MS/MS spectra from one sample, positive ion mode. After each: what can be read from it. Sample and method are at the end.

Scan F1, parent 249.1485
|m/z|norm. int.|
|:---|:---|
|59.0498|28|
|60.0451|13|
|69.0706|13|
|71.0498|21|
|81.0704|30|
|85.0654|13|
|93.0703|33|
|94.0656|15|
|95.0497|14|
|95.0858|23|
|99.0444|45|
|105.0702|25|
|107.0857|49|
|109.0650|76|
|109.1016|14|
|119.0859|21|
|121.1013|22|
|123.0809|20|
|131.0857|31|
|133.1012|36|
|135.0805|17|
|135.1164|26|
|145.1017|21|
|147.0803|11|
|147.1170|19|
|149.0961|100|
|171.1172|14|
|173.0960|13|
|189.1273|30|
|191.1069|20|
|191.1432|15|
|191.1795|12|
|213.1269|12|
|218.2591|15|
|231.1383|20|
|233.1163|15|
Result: The ion is C15H21O3+. Retention 173 s.
Peak formulas, by exact mass: m/z 59.0498 C3H7O+ (C12H14O2 lost); m/z 69.0706 C5H9+ (C10H12O3 lost); m/z 71.0498 C4H7O+ (C11H14O2 lost); m/z 81.0704 C6H9+ (C9H12O3 lost); m/z 85.0654 C5H9O+ (C10H12O2 lost); m/z 93.0703 C7H9+ (C8H12O3 lost); m/z 95.0497 C6H7O+ (C9H14O2 lost); m/z 95.0858 C7H11+ (C8H10O3 lost); m/z 99.0444 C5H7O2+ (C10H14O lost); m/z 105.0702 C8H9+ (C7H12O3 lost); m/z 107.0857 C8H11+ (C7H10O3 lost); m/z 109.0650 C7H9O+ (C8H12O2 lost); m/z 109.1016 C8H13+ (C7H8O3 lost); m/z 119.0859 C9H11+ (C6H10O3 lost); m/z 123.0809 C8H11O+ (C7H10O2 lost); m/z 135.0805 C9H11O+ (C6H10O2 lost); m/z 147.0803 C10H11O+ (C5H10O2 lost); m/z 149.0961 C10H13O+ (C5H8O2 lost); m/z 173.0960 C12H13O+ (C3H8O2 lost); m/z 189.1273 C13H17O+ (C2H4O2 lost); m/z 191.1069 C12H15O2+ (C3H6O lost); m/z 191.1432 C13H19O+ (C2H2O2 lost); m/z 213.1269 C15H17O+ (2 H2O lost); m/z 231.1383 C15H19O2+ (H2O lost)

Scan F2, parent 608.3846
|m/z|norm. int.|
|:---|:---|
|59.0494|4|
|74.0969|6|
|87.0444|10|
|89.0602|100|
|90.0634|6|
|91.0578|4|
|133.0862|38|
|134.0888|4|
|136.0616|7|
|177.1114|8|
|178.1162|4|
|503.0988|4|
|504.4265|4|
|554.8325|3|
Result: The ion is C26H58NO14+. Retention 173 s.
Peak formulas, by exact mass: m/z 87.0444 C4H7O2+; m/z 89.0602 C4H9O2+; m/z 177.1114 C8H17O4+

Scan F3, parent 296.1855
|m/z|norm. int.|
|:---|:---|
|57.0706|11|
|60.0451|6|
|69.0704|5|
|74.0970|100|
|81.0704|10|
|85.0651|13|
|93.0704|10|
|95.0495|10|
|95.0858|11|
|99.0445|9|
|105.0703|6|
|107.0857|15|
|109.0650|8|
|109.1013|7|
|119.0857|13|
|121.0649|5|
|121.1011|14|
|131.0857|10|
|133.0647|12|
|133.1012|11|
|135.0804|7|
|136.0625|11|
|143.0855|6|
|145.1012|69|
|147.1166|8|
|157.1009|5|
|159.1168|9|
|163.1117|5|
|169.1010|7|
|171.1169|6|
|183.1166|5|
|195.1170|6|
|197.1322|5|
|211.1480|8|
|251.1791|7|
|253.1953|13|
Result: The ion is C16H26NO4+. Retention 175 s.
Peak formulas, by exact mass: m/z 57.0706 C4H9+; m/z 60.0451 C2H6NO+; m/z 69.0704 C5H9+; m/z 74.0970 C4H12N+; m/z 81.0704 C6H9+; m/z 85.0651 C5H9O+; m/z 93.0704 C7H9+; m/z 95.0495 C6H7O+; m/z 95.0858 C7H11+; m/z 99.0445 C5H7O2+ (C11H19NO2 lost); m/z 105.0703 C8H9+ (C8H17NO4 lost); m/z 107.0857 C8H11+ (C8H15NO4 lost); m/z 109.0650 C7H9O+ (C9H17NO3 lost); m/z 109.1013 C8H13+ (C8H13NO4 lost); m/z 119.0857 C9H11+ (C7H15NO4 lost); m/z 121.0649 C8H9O+ (C8H17NO3 lost); m/z 133.0647 C9H9O+ (C7H17NO3 lost); m/z 135.0804 C9H11O+ (C7H15NO3 lost); m/z 143.0855 C11H11+ (C5H15NO4 lost); m/z 163.1117 C11H15O+ (C5H11NO3 lost); m/z 169.1010 C13H13+ (C3H13NO4 lost); m/z 183.1166 C14H15+ (C2H11NO4 lost); m/z 195.1170 C15H15+ (CH11NO4 lost); m/z 197.1322 C15H17+ (CH9NO4 lost)

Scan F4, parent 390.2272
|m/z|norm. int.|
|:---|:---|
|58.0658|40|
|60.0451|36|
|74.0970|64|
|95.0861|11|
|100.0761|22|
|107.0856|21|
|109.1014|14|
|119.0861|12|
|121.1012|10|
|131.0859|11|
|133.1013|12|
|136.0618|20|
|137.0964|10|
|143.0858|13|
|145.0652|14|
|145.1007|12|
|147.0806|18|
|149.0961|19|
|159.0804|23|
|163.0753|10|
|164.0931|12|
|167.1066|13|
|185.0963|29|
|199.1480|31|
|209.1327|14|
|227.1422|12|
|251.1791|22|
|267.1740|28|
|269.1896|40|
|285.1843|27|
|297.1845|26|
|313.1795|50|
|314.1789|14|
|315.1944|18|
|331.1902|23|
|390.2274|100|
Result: The ion is C22H32NO5+. Retention 175 s.
Peak formulas, by exact mass: m/z 58.0658 C3H8N+; m/z 60.0451 C2H6NO+; m/z 74.0970 C4H12N+; m/z 95.0861 C7H11+; m/z 100.0761 C5H10NO+; m/z 107.0856 C8H11+; m/z 109.1014 C8H13+; m/z 119.0861 C9H11+; m/z 137.0964 C9H13O+; m/z 143.0858 C11H11+; m/z 145.0652 C10H9O+; m/z 147.0806 C10H11O+; m/z 149.0961 C10H13O+; m/z 159.0804 C11H11O+; m/z 163.0753 C10H11O2+; m/z 167.1066 C10H15O2+; m/z 185.0963 C13H13O+; m/z 199.1480 C15H19+ (C7H13NO5 lost); m/z 209.1327 C16H17+ (C6H15NO5 lost); m/z 251.1791 C19H23+ (C3H9NO5 lost); m/z 267.1740 C19H23O+ (C3H9NO4 lost); m/z 269.1896 C19H25O+ (C3H7NO4 lost); m/z 285.1843 C19H25O2+ (C3H7NO3 lost); m/z 297.1845 C20H25O2+ (C2H7NO3 lost); m/z 313.1795 C20H25O3+ (C2H7NO2 lost); m/z 331.1902 C20H27O4+ (C2H5NO lost); m/z 390.2274 precursor

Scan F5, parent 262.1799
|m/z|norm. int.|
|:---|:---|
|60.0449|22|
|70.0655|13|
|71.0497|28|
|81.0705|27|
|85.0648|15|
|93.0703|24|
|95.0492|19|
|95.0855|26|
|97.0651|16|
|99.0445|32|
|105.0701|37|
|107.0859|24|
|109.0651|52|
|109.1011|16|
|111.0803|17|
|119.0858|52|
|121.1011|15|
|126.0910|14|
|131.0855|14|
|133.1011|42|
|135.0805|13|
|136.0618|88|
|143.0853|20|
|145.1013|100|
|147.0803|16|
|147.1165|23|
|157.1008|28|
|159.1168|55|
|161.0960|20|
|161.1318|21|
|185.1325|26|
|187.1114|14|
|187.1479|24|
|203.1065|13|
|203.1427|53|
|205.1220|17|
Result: The ion is C16H24NO2+. Retention 176 s.
Peak formulas, by exact mass: m/z 60.0449 C2H6NO+; m/z 70.0655 C4H8N+ (C12H16O2 lost); m/z 71.0497 C4H7O+ (C12H17NO lost); m/z 81.0705 C6H9+ (C10H15NO2 lost); m/z 85.0648 C5H9O+ (C11H15NO lost); m/z 93.0703 C7H9+ (C9H15NO2 lost); m/z 95.0492 C6H7O+ (C10H17NO lost); m/z 95.0855 C7H11+ (C9H13NO2 lost); m/z 97.0651 C6H9O+ (C10H15NO lost); m/z 99.0445 C5H7O2+ (C11H17N lost); m/z 105.0701 C8H9+ (C8H15NO2 lost); m/z 107.0859 C8H11+ (C8H13NO2 lost); m/z 109.0651 C7H9O+ (C9H15NO lost); m/z 109.1011 C8H13+ (C8H11NO2 lost); m/z 111.0803 C7H11O+ (C9H13NO lost); m/z 119.0858 C9H11+ (C7H13NO2 lost); m/z 126.0910 C7H12NO+ (C9H12O lost); m/z 135.0805 C9H11O+ (C7H13NO lost); m/z 143.0853 C11H11+ (C5H13NO2 lost); m/z 147.0803 C10H11O+ (C6H13NO lost); m/z 161.0960 C11H13O+ (C5H11NO lost); m/z 161.1318 C12H17+ (C4H7NO2 lost); m/z 185.1325 C14H17+ (C2H7NO2 lost); m/z 187.1114 C13H15O+ (C3H9NO lost); m/z 187.1479 C14H19+ (C2H5NO2 lost); m/z 203.1065 C13H15O2+ (C3H9N lost); m/z 203.1427 C14H19O+ (C2H5NO lost); m/z 205.1220 C13H17O2+ (C3H7N lost)

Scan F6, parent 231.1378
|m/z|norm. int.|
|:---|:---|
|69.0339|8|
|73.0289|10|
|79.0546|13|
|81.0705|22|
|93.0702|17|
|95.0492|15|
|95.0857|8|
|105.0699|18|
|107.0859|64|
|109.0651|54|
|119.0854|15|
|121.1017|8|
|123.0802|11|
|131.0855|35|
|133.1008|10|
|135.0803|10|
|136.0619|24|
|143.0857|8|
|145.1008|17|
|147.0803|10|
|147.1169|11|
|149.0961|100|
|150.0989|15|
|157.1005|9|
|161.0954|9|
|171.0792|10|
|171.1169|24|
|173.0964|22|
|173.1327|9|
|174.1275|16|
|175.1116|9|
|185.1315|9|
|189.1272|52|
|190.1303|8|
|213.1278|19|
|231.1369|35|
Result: The ion is C15H19O2+. Retention 177 s.
Peak formulas, by exact mass: m/z 69.0339 C4H5O+ (C11H14O lost); m/z 73.0289 C3H5O2+ (C12H14 lost); m/z 79.0546 C6H7+ (C9H12O2 lost); m/z 81.0705 C6H9+ (C9H10O2 lost); m/z 93.0702 C7H9+ (C8H10O2 lost); m/z 95.0492 C6H7O+ (C9H12O lost); m/z 95.0857 C7H11+ (C8H8O2 lost); m/z 105.0699 C8H9+ (C7H10O2 lost); m/z 107.0859 C8H11+ (C7H8O2 lost); m/z 109.0651 C7H9O+ (C8H10O lost); m/z 119.0854 C9H11+ (C6H8O2 lost); m/z 123.0802 C8H11O+ (C7H8O lost); m/z 135.0803 C9H11O+ (C6H8O lost); m/z 143.0857 C11H11+ (C4H8O2 lost); m/z 147.0803 C10H11O+ (C5H8O lost); m/z 149.0961 C10H13O+ (C5H6O lost); m/z 161.0954 C11H13O+ (C4H6O lost); m/z 173.0964 C12H13O+ (C3H6O lost); m/z 175.1116 C12H15O+ (C3H4O lost); m/z 189.1272 C13H17O+ (C2H2O lost); m/z 213.1278 C15H17O+ (H2O lost); m/z 231.1369 precursor

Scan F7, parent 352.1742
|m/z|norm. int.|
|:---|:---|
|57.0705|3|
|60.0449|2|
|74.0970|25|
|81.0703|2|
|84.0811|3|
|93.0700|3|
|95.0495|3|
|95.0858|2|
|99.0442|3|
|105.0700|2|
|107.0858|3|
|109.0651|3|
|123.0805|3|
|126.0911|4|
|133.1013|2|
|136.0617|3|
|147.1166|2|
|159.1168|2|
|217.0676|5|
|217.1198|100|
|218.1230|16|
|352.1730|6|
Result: No annotation. Retention 177 s.

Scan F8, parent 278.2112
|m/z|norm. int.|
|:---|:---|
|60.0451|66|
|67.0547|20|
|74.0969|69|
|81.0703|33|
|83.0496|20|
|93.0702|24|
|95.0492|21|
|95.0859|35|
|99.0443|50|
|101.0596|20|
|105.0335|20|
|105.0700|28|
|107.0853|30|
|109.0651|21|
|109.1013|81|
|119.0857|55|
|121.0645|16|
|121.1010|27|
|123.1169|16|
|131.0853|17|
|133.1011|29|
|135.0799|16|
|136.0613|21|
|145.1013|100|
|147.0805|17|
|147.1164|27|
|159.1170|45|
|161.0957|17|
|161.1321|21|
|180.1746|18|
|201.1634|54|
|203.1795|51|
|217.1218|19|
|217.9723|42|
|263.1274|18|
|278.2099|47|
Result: The ion is C17H28NO2+. Retention 182 s.
Peak formulas, by exact mass: m/z 60.0451 C2H6NO+; m/z 67.0547 C5H7+; m/z 74.0969 C4H12N+; m/z 81.0703 C6H9+ (C11H19NO2 lost); m/z 83.0496 C5H7O+ (C12H21NO lost); m/z 93.0702 C7H9+ (C10H19NO2 lost); m/z 95.0492 C6H7O+ (C11H21NO lost); m/z 95.0859 C7H11+ (C10H17NO2 lost); m/z 99.0443 C5H7O2+ (C12H21N lost); m/z 101.0596 C5H9O2+ (C12H19N lost); m/z 105.0335 C7H5O+ (C10H23NO lost); m/z 105.0700 C8H9+ (C9H19NO2 lost); m/z 107.0853 C8H11+ (C9H17NO2 lost); m/z 109.0651 C7H9O+ (C10H19NO lost); m/z 109.1013 C8H13+ (C9H15NO2 lost); m/z 119.0857 C9H11+ (C8H17NO2 lost); m/z 121.0645 C8H9O+ (C9H19NO lost); m/z 135.0799 C9H11O+ (C8H17NO lost); m/z 147.0805 C10H11O+ (C7H17NO lost); m/z 161.0957 C11H13O+ (C6H15NO lost); m/z 161.1321 C12H17+ (C5H11NO2 lost); m/z 180.1746 C12H22N+ (C5H6O2 lost); m/z 201.1634 C15H21+ (C2H7NO2 lost); m/z 203.1795 C15H23+ (C2H5NO2 lost); m/z 278.2099 precursor

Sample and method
Source given for the study: environmental samples
Acquired on: Q Exactive HF
Study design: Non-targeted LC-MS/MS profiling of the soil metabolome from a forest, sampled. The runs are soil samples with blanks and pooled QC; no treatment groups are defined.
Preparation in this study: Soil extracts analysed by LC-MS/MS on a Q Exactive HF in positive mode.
Material: forest soil
Setting: forest
Method: positive mode LC-MS/MS, Q Exactive HF
Title: Tuebingen Forest Soil Meta-Metabolome
Repository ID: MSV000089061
